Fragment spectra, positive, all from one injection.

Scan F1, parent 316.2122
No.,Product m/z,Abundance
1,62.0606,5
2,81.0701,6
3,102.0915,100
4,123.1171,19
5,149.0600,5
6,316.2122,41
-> Ion C16H30NO5+, likely [M+H]+ of C16H29NO5; structure open. tR 2.2 min.
Chance of each structure for C16H29NO5 [M+H]+: COC(=O)CCC(=O)OCCN1C(C)(C)CC(O)CC1(C)C, p=11%; CC1(C)CC(OC(=O)CCCC(=O)O)CC(C)(C)N1CCO (in silico), p=3%; COC(=O)CCC(=O)OC1CC(C)(C)N(CCO)C(C)(C)C1 (in silico), p=3%; not listed, p=83%
Assigned peaks: 62.0606 C2H8NO+; 81.0701 C6H9+; 102.0915 C5H12NO+; 123.1171 C9H15+; 149.0600 C9H9O2+; 316.2122 C16H30NO5+ precursor

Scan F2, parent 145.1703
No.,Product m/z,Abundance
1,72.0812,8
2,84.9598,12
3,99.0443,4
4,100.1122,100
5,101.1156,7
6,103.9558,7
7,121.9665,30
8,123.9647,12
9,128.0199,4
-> Ion C8H21N2+, likely [M+H]+ of C8H20N2; structure open. Class: Organonitrogen compounds. tR 0.1 min.
Chance of each structure for C8H20N2 [M+H]+: N,N'-diethylbutane-1,4-diamine, CCNCCCCNCC, p=32%; not listed, p=68%
Assigned peaks: 72.0812 C4H10N+ (loss of C4H11N); 100.1122 C6H14N+ (loss of C2H7N)

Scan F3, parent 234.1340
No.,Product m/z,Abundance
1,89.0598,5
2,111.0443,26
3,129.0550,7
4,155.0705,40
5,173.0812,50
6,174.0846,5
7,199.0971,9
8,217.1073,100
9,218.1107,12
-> The ion is C10H20NO5+. tR 2.7 min.
Assigned peaks: 89.0598 C4H9O2+; 111.0443 C6H7O2+; 129.0550 C6H9O3+; 155.0705 C8H11O3+ (loss of C2H9NO2); 173.0812 C8H13O4+ (loss of C2H7NO); 199.0971 C10H15O4+ (loss of H2O + NH3); 217.1073 C10H17O5+ (loss of NH3)

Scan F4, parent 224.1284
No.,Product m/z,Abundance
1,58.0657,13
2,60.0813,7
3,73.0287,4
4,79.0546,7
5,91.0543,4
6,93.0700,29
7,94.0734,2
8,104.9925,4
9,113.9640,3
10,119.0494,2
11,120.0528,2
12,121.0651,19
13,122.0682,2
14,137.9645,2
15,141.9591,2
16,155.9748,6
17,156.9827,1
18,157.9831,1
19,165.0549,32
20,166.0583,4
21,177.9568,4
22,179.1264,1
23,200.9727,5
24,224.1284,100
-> The ion is C12H18NO3+. tR 0.3 min.
Assigned peaks: 58.0657 C3H8N+; 60.0813 C3H10N+; 73.0287 C3H5O2+; 79.0546 C6H7+; 91.0543 C7H7+; 93.0700 C7H9+; 119.0494 C8H7O+; 121.0651 C8H9O+; 165.0549 C9H9O3+ (loss of C3H9N); 224.1284 C12H18NO3+ precursor

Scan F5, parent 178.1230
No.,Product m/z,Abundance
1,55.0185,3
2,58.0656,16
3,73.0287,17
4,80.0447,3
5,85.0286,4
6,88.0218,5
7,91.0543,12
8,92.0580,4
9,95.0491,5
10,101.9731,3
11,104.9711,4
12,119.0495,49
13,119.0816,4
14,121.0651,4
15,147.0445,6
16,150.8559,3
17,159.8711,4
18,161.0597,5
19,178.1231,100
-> The ion is C11H16NO+. tR 1.9 min.
Chance of each structure for C11H16NO [M]+: trimethyl(phenacyl)azanium, C[N+](C)(C)CC(=O)c1ccccc1, p=26%; (2-formylphenyl)methyl-trimethylazanium, C[N+](C)(C)Cc1ccccc1C=O, p=20%; (3-formylphenyl)methyl-trimethylazanium, C[N+](C)(C)Cc1cccc(C=O)c1, p=13%; [(E)-2-(4-hydroxyphenyl)ethenyl]-trimethylazanium, C[N+](C)(C)C=Cc1ccc(O)cc1, p=12%; (4-formylphenyl)methyl-trimethylazanium, C[N+](C)(C)Cc1ccc(C=O)cc1, p=5%; not listed, p=24%
Assigned peaks: 55.0185 C3H3O+; 58.0656 C3H8N+; 91.0543 C7H7+ (loss of C4H9NO); 95.0491 C6H7O+ (loss of C5H9N); 119.0495 C8H7O+ (loss of C3H9N); 121.0651 C8H9O+ (loss of C3H7N); 178.1231 C11H16NO+ precursor

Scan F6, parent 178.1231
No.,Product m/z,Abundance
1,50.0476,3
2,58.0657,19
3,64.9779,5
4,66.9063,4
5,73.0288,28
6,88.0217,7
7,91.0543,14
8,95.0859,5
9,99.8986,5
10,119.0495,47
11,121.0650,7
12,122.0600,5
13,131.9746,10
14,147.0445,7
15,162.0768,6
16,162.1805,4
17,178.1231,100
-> The ion is C11H16NO+. tR 2.6 min.
Chance of each structure for C11H16NO [M]+: trimethyl(phenacyl)azanium, C[N+](C)(C)CC(=O)c1ccccc1, p=22%; (2-formylphenyl)methyl-trimethylazanium, C[N+](C)(C)Cc1ccccc1C=O, p=14%; (3-formylphenyl)methyl-trimethylazanium, C[N+](C)(C)Cc1cccc(C=O)c1, p=10%; (4-formylphenyl)methyl-trimethylazanium, C[N+](C)(C)Cc1ccc(C=O)cc1, p=3%; not listed, p=51%
Assigned peaks: 58.0657 C3H8N+; 91.0543 C7H7+ (loss of C4H9NO); 95.0859 C7H11+ (loss of C4H5NO); 119.0495 C8H7O+ (loss of C3H9N); 121.0650 C8H9O+ (loss of C3H7N); 122.0600 C7H8NO+ (loss of C4H8); 178.1231 C11H16NO+ precursor

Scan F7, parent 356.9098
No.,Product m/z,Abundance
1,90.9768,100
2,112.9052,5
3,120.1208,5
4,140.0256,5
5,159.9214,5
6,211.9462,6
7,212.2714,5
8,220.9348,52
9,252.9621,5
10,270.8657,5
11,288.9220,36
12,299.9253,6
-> Unassigned. tR 2.8 min.

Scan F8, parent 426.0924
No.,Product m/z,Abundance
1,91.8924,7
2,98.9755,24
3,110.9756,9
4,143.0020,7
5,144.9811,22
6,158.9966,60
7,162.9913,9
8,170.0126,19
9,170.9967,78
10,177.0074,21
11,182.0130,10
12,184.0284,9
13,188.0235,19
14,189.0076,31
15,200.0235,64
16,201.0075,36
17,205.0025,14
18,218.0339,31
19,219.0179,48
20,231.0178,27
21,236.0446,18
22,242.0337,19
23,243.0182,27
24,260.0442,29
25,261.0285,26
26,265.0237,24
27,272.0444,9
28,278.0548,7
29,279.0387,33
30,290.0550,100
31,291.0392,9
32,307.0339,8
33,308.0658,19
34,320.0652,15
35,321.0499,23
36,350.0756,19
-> Unassigned. tR 0.3 min.

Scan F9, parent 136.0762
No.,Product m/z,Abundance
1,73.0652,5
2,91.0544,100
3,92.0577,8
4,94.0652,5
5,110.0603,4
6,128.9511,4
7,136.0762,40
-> The ion is C8H10NO+. tR 1.9 min.
Assigned peaks: 91.0544 C7H7+ (loss of CH3NO); 94.0652 C6H8N+ (loss of C2H2O); 110.0603 C6H8NO+ (loss of C2H2); 136.0762 C8H10NO+ precursor

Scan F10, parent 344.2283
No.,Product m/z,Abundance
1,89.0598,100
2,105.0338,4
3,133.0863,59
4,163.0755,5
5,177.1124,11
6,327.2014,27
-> [M+NH4]+ of C14H30O8: heptaethylene glycol, OCCOCCOCCOCCOCCOCCOCCO. tR 2.2 min.
Chance of each structure for C14H30O8 [M+NH4]+: heptaethylene glycol, OCCOCCOCCOCCOCCOCCOCCO, p=96%; not listed, p=4%
Assigned peaks: 89.0598 C4H9O2+ from *CCOCCO; 105.0338 C7H5O+; 133.0863 C6H13O3+ from *CCOCCOCCO; 163.0755 C10H11O2+; 177.1124 C8H17O4+ from *CCOCCOCCOCCO; 327.2014 C14H31O8+ (loss of NH3)

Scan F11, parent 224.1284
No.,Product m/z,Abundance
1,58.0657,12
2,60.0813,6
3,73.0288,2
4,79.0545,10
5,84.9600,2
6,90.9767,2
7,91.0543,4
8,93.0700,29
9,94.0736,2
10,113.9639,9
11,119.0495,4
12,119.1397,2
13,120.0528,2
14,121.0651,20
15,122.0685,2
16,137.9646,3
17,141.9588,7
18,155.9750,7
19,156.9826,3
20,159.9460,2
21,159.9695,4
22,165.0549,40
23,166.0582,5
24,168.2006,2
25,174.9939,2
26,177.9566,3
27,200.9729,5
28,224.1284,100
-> The ion is C12H18NO3+. tR 0.9 min.
Assigned peaks: 58.0657 C3H8N+; 60.0813 C3H10N+; 73.0288 C3H5O2+; 79.0545 C6H7+; 91.0543 C7H7+; 93.0700 C7H9+; 119.0495 C8H7O+; 121.0651 C8H9O+; 165.0549 C9H9O3+ (loss of C3H9N); 224.1284 C12H18NO3+ precursor

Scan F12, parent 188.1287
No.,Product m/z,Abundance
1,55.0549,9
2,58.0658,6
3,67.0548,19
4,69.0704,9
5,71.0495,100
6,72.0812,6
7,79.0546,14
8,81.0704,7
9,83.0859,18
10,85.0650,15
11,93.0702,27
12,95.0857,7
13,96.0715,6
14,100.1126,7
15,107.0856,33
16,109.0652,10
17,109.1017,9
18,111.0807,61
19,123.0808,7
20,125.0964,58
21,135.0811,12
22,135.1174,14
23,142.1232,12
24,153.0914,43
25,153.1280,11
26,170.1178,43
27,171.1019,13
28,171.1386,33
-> The ion is C9H18NO3+. tR 2.5 min.
Assigned peaks: 55.0549 C4H7+; 58.0658 C3H8N+; 67.0548 C5H7+; 69.0704 C5H9+; 71.0495 C4H7O+; 72.0812 C4H10N+; 79.0546 C6H7+; 81.0704 C6H9+; 83.0859 C6H11+; 85.0650 C5H9O+; 93.0702 C7H9+ (loss of C2H9NO3); 95.0857 C7H11+ (loss of C2H7NO3); 100.1126 C6H14N+ (loss of C3H4O3); 107.0856 C8H11+ (loss of CH7NO3); 109.0652 C7H9O+ (loss of C2H9NO2); 109.1017 C8H13+ (loss of CH5NO3); 111.0807 C7H11O+ (loss of C2H7NO2); 123.0808 C8H11O+ (loss of CH7NO2); 125.0964 C8H13O+ (loss of CH5NO2); 135.0811 C9H11O+ (loss of 2 H2O + NH3); 142.1232 C8H16NO+ (loss of CH2O2); 153.0914 C9H13O2+ (loss of H2O + NH3); 170.1178 C9H16NO2+ (loss of H2O); 171.1019 C9H15O3+ (loss of NH3)

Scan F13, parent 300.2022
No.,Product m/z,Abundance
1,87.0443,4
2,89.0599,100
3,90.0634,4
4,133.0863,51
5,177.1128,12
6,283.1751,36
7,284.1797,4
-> [M+NH4]+ of C12H26O7: Hexaethylene glycol, OCCOCCOCCOCCOCCOCCO. tR 1.9 min.
Chance of each structure for C12H26O7 [M+NH4]+: Hexaethylene glycol, OCCOCCOCCOCCOCCOCCO, p=93%; not listed, p=7%
Assigned peaks: 87.0443 C4H7O2+; 89.0599 C4H9O2+ from *CCOCCO; 133.0863 C6H13O3+ from *CCOCCOCCO; 283.1751 C12H27O7+ (loss of NH3)

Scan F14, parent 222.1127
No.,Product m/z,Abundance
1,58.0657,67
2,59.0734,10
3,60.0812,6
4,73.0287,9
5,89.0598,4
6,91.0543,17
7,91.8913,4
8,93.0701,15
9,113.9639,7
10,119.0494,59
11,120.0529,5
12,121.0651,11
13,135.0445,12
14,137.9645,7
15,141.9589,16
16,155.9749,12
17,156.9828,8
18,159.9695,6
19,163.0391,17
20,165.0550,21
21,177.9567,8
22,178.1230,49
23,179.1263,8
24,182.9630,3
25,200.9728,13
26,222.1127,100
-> The ion is C12H16NO3+. tR 0.1 min.
Assigned peaks: 58.0657 C3H8N+; 60.0812 C3H10N+; 73.0287 C3H5O2+; 91.0543 C7H7+; 93.0701 C7H9+; 119.0494 C8H7O+; 121.0651 C8H9O+; 135.0445 C8H7O2+ (loss of C4H9NO); 163.0391 C9H7O3+ (loss of C3H9N); 165.0550 C9H9O3+ (loss of C3H7N); 178.1230 C11H16NO+ (loss of CO2); 222.1127 C12H16NO3+ precursor

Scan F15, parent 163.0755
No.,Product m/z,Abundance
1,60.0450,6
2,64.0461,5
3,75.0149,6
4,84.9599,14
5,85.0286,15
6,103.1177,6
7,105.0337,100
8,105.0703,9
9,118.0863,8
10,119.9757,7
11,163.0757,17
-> The ion is C10H11O2+. Possibly formed in the source. tR 0.5 min.
Assigned peaks: 85.0286 C4H5O2+ (loss of C6H6); 105.0337 C7H5O+ (loss of C3H6O); 105.0703 C8H9+ (loss of C2H2O2); 163.0757 C10H11O2+ precursor

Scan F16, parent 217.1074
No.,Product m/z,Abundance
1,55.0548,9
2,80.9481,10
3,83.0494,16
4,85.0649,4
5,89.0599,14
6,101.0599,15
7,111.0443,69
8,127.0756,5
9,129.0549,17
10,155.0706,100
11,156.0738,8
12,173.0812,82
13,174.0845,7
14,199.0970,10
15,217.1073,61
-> The ion is C10H17O5+. tR 2.7 min.
Assigned peaks: 55.0548 C4H7+; 83.0494 C5H7O+; 85.0649 C5H9O+; 89.0599 C4H9O2+; 101.0599 C5H9O2+; 111.0443 C6H7O2+; 127.0756 C7H11O2+ (loss of C3H6O3); 129.0549 C6H9O3+ (loss of C4H8O2); 155.0706 C8H11O3+ (loss of C2H6O2); 173.0812 C8H13O4+ (loss of C2H4O); 199.0970 C10H15O4+ (loss of H2O); 217.1073 C10H17O5+ precursor

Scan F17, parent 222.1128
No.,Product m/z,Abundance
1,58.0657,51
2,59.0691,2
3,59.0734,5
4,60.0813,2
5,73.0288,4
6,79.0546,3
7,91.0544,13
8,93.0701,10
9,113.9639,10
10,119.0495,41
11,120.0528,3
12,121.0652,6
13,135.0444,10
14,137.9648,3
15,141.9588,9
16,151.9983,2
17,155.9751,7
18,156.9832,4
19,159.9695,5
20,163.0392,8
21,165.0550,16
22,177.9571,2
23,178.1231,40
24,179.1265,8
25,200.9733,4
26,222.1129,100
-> The ion is C12H16NO3+. tR 0.7 min.
Assigned peaks: 58.0657 C3H8N+; 60.0813 C3H10N+; 73.0288 C3H5O2+; 79.0546 C6H7+; 91.0544 C7H7+; 93.0701 C7H9+; 119.0495 C8H7O+; 121.0652 C8H9O+; 135.0444 C8H7O2+ (loss of C4H9NO); 163.0392 C9H7O3+ (loss of C3H9N); 165.0550 C9H9O3+ (loss of C3H7N); 178.1231 C11H16NO+ (loss of CO2); 222.1129 C12H16NO3+ precursor

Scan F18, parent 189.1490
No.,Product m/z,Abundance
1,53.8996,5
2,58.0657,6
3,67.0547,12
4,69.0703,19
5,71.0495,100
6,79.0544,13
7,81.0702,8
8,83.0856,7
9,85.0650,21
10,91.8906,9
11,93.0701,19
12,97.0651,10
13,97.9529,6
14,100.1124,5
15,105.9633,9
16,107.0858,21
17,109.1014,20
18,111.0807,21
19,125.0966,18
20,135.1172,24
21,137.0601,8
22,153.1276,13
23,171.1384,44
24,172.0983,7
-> Ion C10H21O3+, likely [M+H]+ of C10H20O3; structure open. tR 2.4 min.
Chance of each structure for C10H20O3 [M+H]+: 10-Hydroxydecanoic acid, O=C(O)CCCCCCCCCO, p=6%; 2,6-Dimethyl-7-octene-2,3,6-triol, C=CC(C)(O)CCC(O)C(C)(C)O, p=4%; not listed, p=90%
Assigned peaks: 67.0547 C5H7+; 69.0703 C5H9+; 71.0495 C4H7O+; 79.0544 C6H7+; 81.0702 C6H9+; 83.0856 C6H11+; 85.0650 C5H9O+; 93.0701 C7H9+ (loss of C3H12O3); 97.0651 C6H9O+ (loss of C4H12O2); 107.0858 C8H11+ (loss of C2H10O3); 109.1014 C8H13+ (loss of C2H8O3); 111.0807 C7H11O+ (loss of C3H10O2); 125.0966 C8H13O+ (loss of C2H8O2); 135.1172 C10H15+ (loss of 3 H2O); 153.1276 C10H17O+ (loss of 2 H2O); 171.1384 C10H19O2+ (loss of H2O)

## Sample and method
Mass spectrometer: Q Exactive
Run type: blank
Project: U19 T1000 Serum Untargeted Metabolomics
Keywords: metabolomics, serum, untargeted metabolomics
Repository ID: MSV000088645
